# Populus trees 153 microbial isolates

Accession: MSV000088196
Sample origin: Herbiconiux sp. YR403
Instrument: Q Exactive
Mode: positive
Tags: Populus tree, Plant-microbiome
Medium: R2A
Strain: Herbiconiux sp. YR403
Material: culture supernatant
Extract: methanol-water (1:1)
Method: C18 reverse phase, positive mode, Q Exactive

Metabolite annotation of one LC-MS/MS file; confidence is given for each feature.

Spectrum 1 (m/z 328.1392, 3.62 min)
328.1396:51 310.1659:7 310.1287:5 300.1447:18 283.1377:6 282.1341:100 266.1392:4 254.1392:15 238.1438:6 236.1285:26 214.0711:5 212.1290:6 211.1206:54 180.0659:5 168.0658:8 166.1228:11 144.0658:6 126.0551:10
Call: C15H22NO7+; most likely C15H21NO7 as [M+H]+. No structure assigned. Estimated probability 0.85.
Fragment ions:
  144.0658 C6H10NO3+
  166.1228 C10H16NO+
  168.0658 C8H10NO3+
  180.0659 C9H10NO3+
  211.1206 C11H17NO3+•
  212.1290 C11H18NO3+
  214.0711 C9H12NO5+
  236.1285 C13H18NO3+
  238.1438 C13H20NO3+
  254.1392 C13H20NO4+
  282.1341 C14H20NO5+
  300.1447 C14H22NO6+
  310.1287 C15H20NO6+
  328.1396 C15H22NO7+ precursor

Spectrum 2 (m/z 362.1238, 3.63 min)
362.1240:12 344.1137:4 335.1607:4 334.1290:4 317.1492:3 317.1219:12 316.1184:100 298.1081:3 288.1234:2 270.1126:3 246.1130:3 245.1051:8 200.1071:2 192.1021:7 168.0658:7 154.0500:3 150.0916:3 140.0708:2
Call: Ion formula C18H20NO7+; adduct and structure open. Estimated probability 1.00.
Fragment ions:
  168.0658 C8H10NO3+
  192.1021 C11H14NO2+
  316.1184 C17H18NO5+
  344.1137 C18H18NO6+
  362.1240 C18H20NO7+ precursor

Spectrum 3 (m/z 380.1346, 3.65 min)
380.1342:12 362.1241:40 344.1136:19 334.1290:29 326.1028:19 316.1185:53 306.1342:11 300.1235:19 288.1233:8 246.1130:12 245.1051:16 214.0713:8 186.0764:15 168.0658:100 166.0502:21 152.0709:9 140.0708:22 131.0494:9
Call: Ion formula C18H22NO8+; adduct and structure open. Estimated probability 0.97.
Fragment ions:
  131.0494 C9H7O+
  140.0708 C7H10NO2+
  152.0709 C8H10NO2+
  166.0502 C8H8NO3+
  168.0658 C8H10NO3+
  186.0764 C8H12NO4+
  214.0713 C9H12NO5+
  245.1051 C14H15NO3+•
  246.1130 C14H16NO3+
  288.1233 C16H18NO4+
  300.1235 C17H18NO4+
  306.1342 C16H20NO5+
  316.1185 C17H18NO5+
  326.1028 C18H16NO5+
  334.1290 C17H20NO6+
  344.1136 C18H18NO6+
  362.1241 C18H20NO7+
  380.1342 C18H22NO8+ precursor

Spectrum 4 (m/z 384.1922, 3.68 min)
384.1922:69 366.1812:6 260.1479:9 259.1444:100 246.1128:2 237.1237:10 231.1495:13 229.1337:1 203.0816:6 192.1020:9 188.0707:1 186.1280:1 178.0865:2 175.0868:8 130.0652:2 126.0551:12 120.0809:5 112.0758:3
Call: C21H26N3O4+; most likely C21H25N3O4 as [M+H]+. No structure assigned. Class: Carboxylic acids and derivatives. Estimated probability 0.87.
Fragment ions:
  120.0809 C8H10N+
  175.0868 C10H11N2O+
  192.1020 C11H14NO2+
  203.0816 C11H11N2O2+
  231.1495 C14H19N2O+
  237.1237 C12H17N2O3+
  259.1444 C15H19N2O2+
  366.1812 C21H24N3O3+
  384.1922 C21H26N3O4+ precursor

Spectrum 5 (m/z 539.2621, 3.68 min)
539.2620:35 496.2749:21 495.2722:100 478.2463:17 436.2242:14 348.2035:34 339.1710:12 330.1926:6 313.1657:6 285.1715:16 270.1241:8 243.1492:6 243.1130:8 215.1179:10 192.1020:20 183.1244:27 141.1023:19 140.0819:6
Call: C27H35N6O6+; most likely C27H34N6O6 as [M+H]+. No structure assigned. Class: Carboxylic acids and derivatives. Estimated probability 0.92.
Fragment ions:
  140.0819 C6H10N3O+
  141.1023 C7H13N2O+
  183.1244 C8H15N4O+
  192.1020 C11H14NO2+
  215.1179 C13H15N2O+
  243.1130 C14H15N2O2+
  243.1492 C15H19N2O+
  270.1241 C15H16N3O2+
  285.1715 C16H21N4O+
  339.1710 C20H23N2O3+
  348.2035 C17H26N5O3+
  436.2242 C25H30N3O4+
  478.2463 C26H32N5O4+
  495.2722 C26H35N6O4+
  539.2620 C27H35N6O6+ precursor

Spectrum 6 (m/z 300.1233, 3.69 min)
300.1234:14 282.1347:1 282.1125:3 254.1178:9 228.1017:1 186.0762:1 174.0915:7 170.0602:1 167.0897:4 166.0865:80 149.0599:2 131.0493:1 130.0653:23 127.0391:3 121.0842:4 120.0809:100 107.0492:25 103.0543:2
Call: Ion formula C17H18NO4+; adduct and structure open. Class: Carboxylic acids and derivatives. Estimated probability 1.00.
Fragment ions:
  107.0492 C7H7O+
  120.0809 C8H10N+
  130.0653 C9H8N+
  166.0865 C9H12NO2+
  174.0915 C11H12NO+
  254.1178 C16H16NO2+
  300.1234 C17H18NO4+ precursor

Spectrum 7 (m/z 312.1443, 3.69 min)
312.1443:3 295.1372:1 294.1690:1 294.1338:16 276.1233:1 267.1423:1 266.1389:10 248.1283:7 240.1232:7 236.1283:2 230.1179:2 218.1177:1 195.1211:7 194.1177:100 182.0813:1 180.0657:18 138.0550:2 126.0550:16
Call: C15H22NO6+; most likely C15H21NO6 as [M+H]+. No structure assigned. Estimated probability 0.97.
Fragment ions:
  180.0657 C9H10NO3+
  194.1177 C11H16NO2+
  240.1232 C12H18NO4+
  248.1283 C14H18NO3+
  266.1389 C14H20NO4+
  294.1338 C15H20NO5+
  312.1443 C15H22NO6+ precursor

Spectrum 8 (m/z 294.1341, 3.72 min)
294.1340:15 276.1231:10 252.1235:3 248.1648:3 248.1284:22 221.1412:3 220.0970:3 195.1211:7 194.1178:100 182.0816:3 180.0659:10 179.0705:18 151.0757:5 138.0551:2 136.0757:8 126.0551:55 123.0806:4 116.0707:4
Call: Ion formula C15H20NO5+; adduct and structure open. Estimated probability 1.00.
Fragment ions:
  116.0707 C5H10NO2+
  123.0806 C8H11O+
  136.0757 C8H10NO+
  151.0757 C9H11O2+
  179.0705 C10H11O3+
  180.0659 C9H10NO3+
  194.1178 C11H16NO2+
  248.1284 C14H18NO3+
  276.1231 C15H18NO4+
  294.1340 C15H20NO5+ precursor

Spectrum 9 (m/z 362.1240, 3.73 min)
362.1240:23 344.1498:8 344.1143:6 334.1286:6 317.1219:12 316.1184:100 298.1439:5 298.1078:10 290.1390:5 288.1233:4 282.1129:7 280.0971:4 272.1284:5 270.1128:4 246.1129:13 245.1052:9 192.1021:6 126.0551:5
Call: C18H20NO7+; most likely C18H19NO7 as [M+H]+. No structure assigned. Estimated probability 0.84.
Fragment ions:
  192.1021 C11H14NO2+
  246.1129 C14H16NO3+
  270.1128 C16H16NO3+
  272.1284 C16H18NO3+
  280.0971 C17H14NO3+
  282.1129 C17H16NO3+
  288.1233 C16H18NO4+
  290.1390 C16H20NO4+
  298.1078 C17H16NO4+
  316.1184 C17H18NO5+
  334.1286 C17H20NO6+
  344.1143 C18H18NO6+
  362.1240 C18H20NO7+ precursor

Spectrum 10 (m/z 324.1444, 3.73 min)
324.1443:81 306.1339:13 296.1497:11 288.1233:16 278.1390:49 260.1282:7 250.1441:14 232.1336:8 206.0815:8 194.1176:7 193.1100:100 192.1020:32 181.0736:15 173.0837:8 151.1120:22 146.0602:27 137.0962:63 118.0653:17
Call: C16H22NO6+; most likely C16H21NO6 as [M+H]+. No structure assigned. Estimated probability 0.83.
Fragment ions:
  118.0653 C8H8N+
  137.0962 C9H13O+
  146.0602 C9H8NO+
  151.1120 C10H15O+
  181.0736 C9H11NO3+•
  192.1020 C11H14NO2+
  193.1100 C11H15NO2+•
  194.1176 C11H16NO2+
  206.0815 C11H12NO3+
  232.1336 C14H18NO2+
  250.1441 C14H20NO3+
  260.1282 C15H18NO3+
  278.1390 C15H20NO4+
  288.1233 C16H18NO4+
  296.1497 C15H22NO5+
  306.1339 C16H20NO5+
  324.1443 C16H22NO6+ precursor

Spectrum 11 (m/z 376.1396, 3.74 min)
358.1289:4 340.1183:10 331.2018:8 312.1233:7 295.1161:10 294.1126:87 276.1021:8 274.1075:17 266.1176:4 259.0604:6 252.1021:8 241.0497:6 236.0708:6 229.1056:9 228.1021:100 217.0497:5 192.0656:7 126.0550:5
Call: C19H22NO7+; most likely C19H21NO7 as [M+H]+. No structure assigned. Estimated probability 0.71.
Fragment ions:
  192.0656 C10H10NO3+
  217.0497 C12H9O4+
  228.1021 C14H14NO2+
  241.0497 C14H9O4+
  252.1021 C16H14NO2+
  259.0604 C14H11O5+
  274.1075 C15H16NO4+
  276.1021 C18H14NO2+
  294.1126 C18H16NO3+
  312.1233 C18H18NO4+
  340.1183 C19H18NO5+
  358.1289 C19H20NO6+

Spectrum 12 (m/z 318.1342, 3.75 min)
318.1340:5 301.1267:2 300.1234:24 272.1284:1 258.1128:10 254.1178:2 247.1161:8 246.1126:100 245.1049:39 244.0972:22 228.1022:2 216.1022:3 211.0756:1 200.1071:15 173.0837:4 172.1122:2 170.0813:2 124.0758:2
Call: C17H20NO5+; most likely C17H19NO5 as [M+H]+. No structure assigned. Estimated probability 0.90.
Fragment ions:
  200.1071 C13H14NO+
  244.0972 C14H14NO3+
  245.1049 C14H15NO3+•
  246.1126 C14H16NO3+
  258.1128 C15H16NO3+
  300.1234 C17H18NO4+
  318.1340 C17H20NO5+ precursor

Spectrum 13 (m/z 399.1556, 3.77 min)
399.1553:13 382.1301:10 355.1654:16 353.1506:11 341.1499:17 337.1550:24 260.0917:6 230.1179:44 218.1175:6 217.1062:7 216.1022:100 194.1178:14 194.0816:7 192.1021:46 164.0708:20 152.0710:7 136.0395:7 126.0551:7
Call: Ion formula probably C21H23N2O6+. Estimated probability 0.81.
Fragment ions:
  136.0395 C7H6NO2+
  152.0710 C8H10NO2+
  164.0708 C9H10NO2+
  192.1021 C11H14NO2+
  194.0816 C10H12NO3+
  194.1178 C11H16NO2+
  216.1022 C13H14NO2+
  218.1175 C13H16NO2+
  230.1179 C14H16NO2+
  260.0917 C14H14NO4+
  337.1550 C20H21N2O3+
  341.1499 C19H21N2O4+
  353.1506 C20H21N2O4+
  355.1654 C20H23N2O4+
  382.1301 C21H20NO6+
  399.1553 C21H23N2O6+ precursor

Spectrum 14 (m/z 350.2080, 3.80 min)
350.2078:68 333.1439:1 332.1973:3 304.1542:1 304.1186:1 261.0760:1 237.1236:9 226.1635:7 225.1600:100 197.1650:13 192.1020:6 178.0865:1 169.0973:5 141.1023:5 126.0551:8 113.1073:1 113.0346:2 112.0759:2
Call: C18H28N3O4+; most likely C18H27N3O4 as [M+H]+. No structure assigned. Estimated probability 0.89.
Fragment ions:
  141.1023 C7H13N2O+
  169.0973 C8H13N2O2+
  192.1020 C11H14NO2+
  197.1650 C11H21N2O+
  225.1600 C12H21N2O2+
  237.1236 C12H17N2O3+
  350.2078 C18H28N3O4+ precursor

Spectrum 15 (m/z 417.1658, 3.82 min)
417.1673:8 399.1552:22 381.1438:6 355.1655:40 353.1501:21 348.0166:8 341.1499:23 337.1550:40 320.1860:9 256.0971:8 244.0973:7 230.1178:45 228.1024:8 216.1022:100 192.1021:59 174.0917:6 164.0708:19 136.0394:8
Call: C21H25N2O7+; most likely C21H24N2O7 as [M+H]+. No structure assigned. Estimated probability 0.93.
Fragment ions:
  136.0394 C7H6NO2+
  164.0708 C9H10NO2+
  174.0917 C11H12NO+
  192.1021 C11H14NO2+
  216.1022 C13H14NO2+
  228.1024 C14H14NO2+
  230.1178 C14H16NO2+
  244.0973 C14H14NO3+
  256.0971 C15H14NO3+
  337.1550 C20H21N2O3+
  341.1499 C19H21N2O4+
  353.1501 C20H21N2O4+
  355.1655 C20H23N2O4+
  381.1438 C21H21N2O5+
  399.1552 C21H23N2O6+
  417.1673 C21H25N2O7+ precursor

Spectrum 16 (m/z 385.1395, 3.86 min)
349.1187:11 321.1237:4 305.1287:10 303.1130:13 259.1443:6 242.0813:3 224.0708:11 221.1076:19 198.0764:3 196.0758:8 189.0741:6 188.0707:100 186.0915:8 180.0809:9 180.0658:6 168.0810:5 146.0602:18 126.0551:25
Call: C20H21N2O6+; most likely C20H20N2O6 as [M+H]+. No structure assigned. Estimated probability 0.99.
Fragment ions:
  146.0602 C9H8NO+
  168.0810 C12H10N+
  180.0658 C9H10NO3+
  180.0809 C13H10N+
  186.0915 C12H12NO+
  188.0707 C11H10NO2+
  196.0758 C13H10NO+
  221.1076 C15H13N2+
  224.0708 C14H10NO2+
  303.1130 C19H15N2O2+
  305.1287 C19H17N2O2+
  349.1187 C20H17N2O4+

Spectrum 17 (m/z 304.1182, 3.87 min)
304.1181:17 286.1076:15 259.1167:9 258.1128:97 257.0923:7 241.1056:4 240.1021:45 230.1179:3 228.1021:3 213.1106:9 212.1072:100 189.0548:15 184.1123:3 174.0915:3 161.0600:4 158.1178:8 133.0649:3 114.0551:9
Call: C16H18NO5+; most likely C16H17NO5 as [M+H]+. No structure assigned. Estimated probability 0.83.
Fragment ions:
  114.0551 C5H8NO2+
  189.0548 C11H9O3+
  212.1072 C14H14NO+
  240.1021 C15H14NO2+
  258.1128 C15H16NO3+
  286.1076 C16H16NO4+
  304.1181 C16H18NO5+ precursor

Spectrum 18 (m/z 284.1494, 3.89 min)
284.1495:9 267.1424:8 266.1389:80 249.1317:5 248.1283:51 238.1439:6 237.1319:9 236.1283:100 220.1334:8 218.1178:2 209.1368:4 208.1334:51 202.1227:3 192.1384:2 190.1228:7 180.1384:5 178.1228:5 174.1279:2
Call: C14H22NO5+; most likely C14H21NO5 as [M+H]+. No structure assigned. Estimated probability 0.95.
Fragment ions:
  178.1228 C11H16NO+
  180.1384 C11H18NO+
  190.1228 C12H16NO+
  208.1334 C12H18NO2+
  220.1334 C13H18NO2+
  236.1283 C13H18NO3+
  238.1439 C13H20NO3+
  248.1283 C14H18NO3+
  266.1389 C14H20NO4+
  284.1495 C14H22NO5+ precursor

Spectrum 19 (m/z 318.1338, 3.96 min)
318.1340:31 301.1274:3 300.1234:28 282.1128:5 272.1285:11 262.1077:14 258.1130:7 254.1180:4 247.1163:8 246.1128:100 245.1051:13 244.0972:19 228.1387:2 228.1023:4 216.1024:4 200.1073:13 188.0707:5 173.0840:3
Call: C17H20NO5+; most likely C17H19NO5 as [M+H]+. No structure assigned. Estimated probability 0.88.
Fragment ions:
  188.0707 C11H10NO2+
  200.1073 C13H14NO+
  216.1024 C13H14NO2+
  244.0972 C14H14NO3+
  245.1051 C14H15NO3+•
  246.1128 C14H16NO3+
  258.1130 C15H16NO3+
  262.1077 C14H16NO4+
  272.1285 C16H18NO3+
  282.1128 C17H16NO3+
  300.1234 C17H18NO4+
  318.1340 C17H20NO5+ precursor

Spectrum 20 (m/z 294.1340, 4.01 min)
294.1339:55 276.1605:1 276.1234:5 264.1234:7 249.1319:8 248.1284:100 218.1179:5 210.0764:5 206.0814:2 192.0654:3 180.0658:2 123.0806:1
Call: C15H20NO5+; most likely C15H19NO5 as [M+H]+. No structure assigned. Class: Carboxylic acids and derivatives. Estimated probability 0.92.
Fragment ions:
  210.0764 C10H12NO4+
  218.1179 C13H16NO2+
  248.1284 C14H18NO3+
  264.1234 C14H18NO4+
  276.1234 C15H18NO4+
  294.1339 C15H20NO5+ precursor

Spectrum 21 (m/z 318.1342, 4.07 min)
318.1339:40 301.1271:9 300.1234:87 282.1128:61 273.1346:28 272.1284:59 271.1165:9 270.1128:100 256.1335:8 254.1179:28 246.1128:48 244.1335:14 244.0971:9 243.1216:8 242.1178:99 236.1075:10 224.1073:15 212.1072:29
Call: C17H20NO5+; most likely C17H19NO5 as [M+H]+. No structure assigned. Estimated probability 0.90.
Fragment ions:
  212.1072 C14H14NO+
  224.1073 C15H14NO+
  236.1075 C16H14NO+
  242.1178 C15H16NO2+
  244.0971 C14H14NO3+
  244.1335 C15H18NO2+
  246.1128 C14H16NO3+
  254.1179 C16H16NO2+
  256.1335 C16H18NO2+
  270.1128 C16H16NO3+
  272.1284 C16H18NO3+
  282.1128 C17H16NO3+
  300.1234 C17H18NO4+
  318.1339 C17H20NO5+ precursor

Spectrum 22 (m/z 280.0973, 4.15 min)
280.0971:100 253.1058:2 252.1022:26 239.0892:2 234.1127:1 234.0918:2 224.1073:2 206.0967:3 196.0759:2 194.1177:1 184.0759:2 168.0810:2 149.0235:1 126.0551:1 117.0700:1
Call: C17H14NO3+; most likely C17H13NO3 as [M+H]+. No structure assigned. Estimated probability 0.82.
Fragment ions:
  168.0810 C12H10N+
  184.0759 C12H10NO+
  196.0759 C13H10NO+
  206.0967 C15H12N+
  224.1073 C15H14NO+
  234.0918 C16H12NO+
  252.1022 C16H14NO2+
  280.0971 C17H14NO3+ precursor

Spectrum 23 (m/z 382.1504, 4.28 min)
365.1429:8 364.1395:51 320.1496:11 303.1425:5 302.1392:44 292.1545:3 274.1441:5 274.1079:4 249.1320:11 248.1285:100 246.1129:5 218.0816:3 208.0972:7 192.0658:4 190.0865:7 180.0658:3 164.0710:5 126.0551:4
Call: Ion formula C18H24NO8+; adduct and structure open. Estimated probability 1.00.
Fragment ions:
  164.0710 C9H10NO2+
  190.0865 C11H12NO2+
  208.0972 C11H14NO3+
  246.1129 C14H16NO3+
  248.1285 C14H18NO3+
  274.1441 C16H20NO3+
  302.1392 C17H20NO4+
  320.1496 C17H22NO5+
  364.1395 C18H22NO7+

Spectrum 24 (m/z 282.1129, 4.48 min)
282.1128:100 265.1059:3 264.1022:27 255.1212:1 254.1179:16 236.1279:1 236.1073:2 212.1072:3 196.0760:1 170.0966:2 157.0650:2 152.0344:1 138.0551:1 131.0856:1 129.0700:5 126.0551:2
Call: C17H16NO3+; most likely C17H15NO3 as [M+H]+. No structure assigned. Estimated probability 0.96.
Fragment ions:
  129.0700 C10H9+
  152.0344 C7H6NO3+
  157.0650 C11H9O+
  170.0966 C12H12N+
  212.1072 C14H14NO+
  236.1073 C16H14NO+
  254.1179 C16H16NO2+
  264.1022 C17H14NO2+
  282.1128 C17H16NO3+ precursor

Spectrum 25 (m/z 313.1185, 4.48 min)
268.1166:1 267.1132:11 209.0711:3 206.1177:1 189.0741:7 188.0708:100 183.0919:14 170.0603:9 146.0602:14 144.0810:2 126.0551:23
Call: C17H17N2O4+; most likely C17H16N2O4 as [M+H]+. No structure assigned. Estimated probability 0.99.
Fragment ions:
  146.0602 C9H8NO+
  170.0603 C11H8NO+
  183.0919 C12H11N2+
  188.0708 C11H10NO2+
  267.1132 C16H15N2O2+
Ranked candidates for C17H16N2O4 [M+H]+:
  Calipyridone C, Cc1cc(O)cc(=O)n1C(Cc1c[nH]c2ccccc12)C(=O)O: 0.50
  something else: 0.50

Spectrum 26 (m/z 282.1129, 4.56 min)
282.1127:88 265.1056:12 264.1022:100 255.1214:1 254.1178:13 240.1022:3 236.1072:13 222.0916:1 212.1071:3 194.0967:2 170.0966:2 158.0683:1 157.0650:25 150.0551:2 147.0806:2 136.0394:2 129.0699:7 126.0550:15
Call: C17H16NO3+; most likely C17H15NO3 as [M+H]+. No structure assigned. Estimated probability 0.96.
Fragment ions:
  129.0699 C10H9+
  157.0650 C11H9O+
  236.1072 C16H14NO+
  254.1178 C16H16NO2+
  264.1022 C17H14NO2+
  282.1127 C17H16NO3+ precursor

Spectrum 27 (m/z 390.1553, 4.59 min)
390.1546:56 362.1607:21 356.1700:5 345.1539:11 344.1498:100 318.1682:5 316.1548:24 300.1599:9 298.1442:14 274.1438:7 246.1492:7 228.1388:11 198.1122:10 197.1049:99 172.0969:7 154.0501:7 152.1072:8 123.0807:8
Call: C20H24NO7+; most likely C20H23NO7 as [M+H]+. No structure assigned. Estimated probability 0.86.
Fragment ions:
  123.0807 C8H11O+
  152.1072 C9H14NO+
  154.0501 C7H8NO3+
  172.0969 C8H14NO3+
  197.1049 C10H15NO3+•
  198.1122 C10H16NO3+
  228.1388 C15H18NO+
  246.1492 C15H20NO2+
  274.1438 C16H20NO3+
  298.1442 C18H20NO3+
  300.1599 C18H22NO3+
  316.1548 C18H22NO4+
  344.1498 C19H22NO5+
  362.1607 C19H24NO6+
  390.1546 C20H24NO7+ precursor

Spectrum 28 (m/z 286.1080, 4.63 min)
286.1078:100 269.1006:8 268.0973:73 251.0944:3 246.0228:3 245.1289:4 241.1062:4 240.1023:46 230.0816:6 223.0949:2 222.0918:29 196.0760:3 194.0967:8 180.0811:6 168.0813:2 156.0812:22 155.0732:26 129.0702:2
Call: C16H16NO4+; most likely C16H15NO4 as [M+H]+. No structure assigned. Class: Carboxylic acids and derivatives. Estimated probability 0.86.
Fragment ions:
  155.0732 C11H9N+•
  156.0812 C11H10N+
  180.0811 C13H10N+
  194.0967 C14H12N+
  196.0760 C13H10NO+
  222.0918 C15H12NO+
  230.0816 C13H12NO3+
  240.1023 C15H14NO2+
  268.0973 C16H14NO3+
  286.1078 C16H16NO4+ precursor

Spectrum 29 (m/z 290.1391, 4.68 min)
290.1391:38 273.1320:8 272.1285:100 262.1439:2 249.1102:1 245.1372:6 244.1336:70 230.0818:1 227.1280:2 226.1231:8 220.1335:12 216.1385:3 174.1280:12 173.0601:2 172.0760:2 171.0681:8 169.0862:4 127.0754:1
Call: C16H20NO4+; most likely C16H19NO4 as [M+H]+. No structure assigned. Estimated probability 0.88.
Fragment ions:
  174.1280 C12H16N+
  220.1335 C13H18NO2+
  226.1231 C15H16NO+
  244.1336 C15H18NO2+
  272.1285 C16H18NO3+
  290.1391 C16H20NO4+ precursor
